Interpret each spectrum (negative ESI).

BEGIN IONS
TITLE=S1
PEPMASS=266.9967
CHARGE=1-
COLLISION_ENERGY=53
79.9578 71
80.9656 100 HO3S- (C11H6O3 lost)
91.9895 11
101.0408 7
158.0390 7
159.0474 5
202.2105 4
220.2134 4
239.0021 20 C10H7O5S- (CO lost)
266.9967 20 C11H7O6S- (precursor)
END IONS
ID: Ion C11H7O6S-, likely [M-H]- of C11H8O6S; structure open. Estimated probability 0.99. It comes off at 0.8 min.

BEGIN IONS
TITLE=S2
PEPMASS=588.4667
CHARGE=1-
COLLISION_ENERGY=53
79.9578 100
80.9657 39 HO3S-
333.2108 6 C17H33O4S-
347.2273 8 C18H35O4S-
350.2374 5 C17H36NO4S-
364.2548 3
588.4689 42 C33H66NO5S- (precursor)
END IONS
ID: Ion C33H66NO5S-, likely [M-H]- of C33H67NO5S; structure open. Estimated probability 0.98. It comes off at 0.9 min.
Chance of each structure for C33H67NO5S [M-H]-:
3-hydroxy-2-(pentadecanoylamino)octadecane-1-sulfonic acid, CCCCCCCCCCCCCCCC(O)C(CS(=O)(=O)O)NC(=O)CCCCCCCCCCCCCC 7%
2-(hexadecanoylamino)-3-hydroxyheptadecane-1-sulfonic acid, CCCCCCCCCCCCCCCC(=O)NC(CS(=O)(=O)O)C(O)CCCCCCCCCCCCCC 4%
none of these 89%

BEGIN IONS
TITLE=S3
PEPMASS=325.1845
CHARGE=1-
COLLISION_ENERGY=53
79.9577 62
91.9894 5
119.0516 90
133.0670 3
170.0051 4
183.0131 100 C8H7O3S- (C10H22 lost)
197.0286 4
325.1850 53 C18H29O3S- (precursor)
END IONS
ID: Ion C18H29O3S-, likely [M-H]- of C18H30O3S; structure open. Likely class: Benzene and substituted derivatives. Estimated probability 0.98. It comes off at 0.9 min.
Chance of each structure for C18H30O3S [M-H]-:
4-dodecan-3-ylbenzenesulfonic acid, CCCCCCCCCC(CC)c1ccc(S(=O)(=O)O)cc1 14%
2-dodecan-3-ylbenzenesulfonic acid, CCCCCCCCCC(CC)c1ccccc1S(=O)(=O)O 5%
4-dodecan-2-ylbenzenesulfonic acid, CCCCCCCCCCC(C)c1ccc(S(=O)(=O)O)cc1 5%
none of these 76%

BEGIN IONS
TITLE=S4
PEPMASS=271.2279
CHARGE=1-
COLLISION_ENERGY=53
52.9356 8
57.0178 8
81.9034 10
91.9874 23
91.9935 43
225.2224 100 C15H29O- (CH2O2 lost)
248.0158 12
271.2289 66 C16H31O3- (precursor)
END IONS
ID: The ion is C16H31O3-. Likely class: Fatty Acyls. Estimated probability 1.00. It comes off at 1.0 min.

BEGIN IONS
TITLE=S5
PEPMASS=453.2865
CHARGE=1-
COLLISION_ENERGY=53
69.0346 3 C4H5O-
343.2653 7 C23H35O2- (C2H6O5 lost)
407.2813 100 C24H39O5- (CH2O2 lost)
453.2859 4 C25H41O7- (precursor)
END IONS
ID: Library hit: cholic acid; C24H40O5; [M+HCOO]-; CC(CCC(=O)O)C1CCC2C3C(O)CC4CC(O)CCC4(C)C3CC(O)C12C. Belongs to Steroids and steroid derivatives. It comes off at 1.0 min.

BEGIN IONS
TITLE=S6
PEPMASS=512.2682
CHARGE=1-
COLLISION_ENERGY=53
56.9212 5
79.9578 97
80.9656 15 HO3S-
106.9821 11
124.0088 6
512.2693 100 C26H42NO7S- (precursor)
END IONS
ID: Ion C26H42NO7S-, likely [M-H]- of C26H43NO7S; structure open. Likely class: Steroids and steroid derivatives. Estimated probability 0.99. It comes off at 1.0 min.
Chance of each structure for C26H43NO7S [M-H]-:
CC(C=CC(=O)NCCS(=O)(=O)O)C1CCC2C3C(O)C(O)C4CC(O)CCC4(C)C3CCC12C 9%
CC(CCC(=O)NCCS(=O)(=O)O)C1CCC2C3C(O)C=C4CC(O)CCC4(C)C3CC(O)C12C (in silico) 4%
none of these 87%

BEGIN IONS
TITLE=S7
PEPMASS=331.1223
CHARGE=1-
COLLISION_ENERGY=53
54.9697 5
79.9577 51
86.9000 5
95.9533 19
96.9610 100 HO4S-
139.0937 6
149.0969 6 C10H13O- (C5H10O5S lost)
151.0801 6 C6H15O2S- (C9H8O4 lost)
319.7210 6
331.1228 11 C15H23O6S- (precursor)
END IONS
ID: Ion C15H23O6S-, likely [M-H]- of C15H24O6S; structure open. Estimated probability 0.93. It comes off at 1.1 min.

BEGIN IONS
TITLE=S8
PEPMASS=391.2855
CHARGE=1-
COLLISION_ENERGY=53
57.0345 2 C3H5O-
61.0870 2
61.9883 7
69.0347 4 C4H5O-
78.9105 2
304.1457 3
327.2694 5 C23H35O- (CH2O2 + H2O lost)
343.2641 4 C23H35O2- (CH4O2 lost)
345.2811 24 C23H37O2- (CH2O2 lost)
391.2862 100 C24H39O4- (precursor)
END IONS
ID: The ion is C24H39O4-. Estimated probability 1.00. It comes off at 1.3 min.

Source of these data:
Organism or sample type: Mus musculus
MS platform: Thermo Q Exactive Orbitrap
Treatment: intracerebroventricular leptin
Time: 4 h after injection
Dose: 3 µg per mouse
Material: duodenum intestinal content
Sample: sample source: Intestinal content; treatment group: Leptin
Data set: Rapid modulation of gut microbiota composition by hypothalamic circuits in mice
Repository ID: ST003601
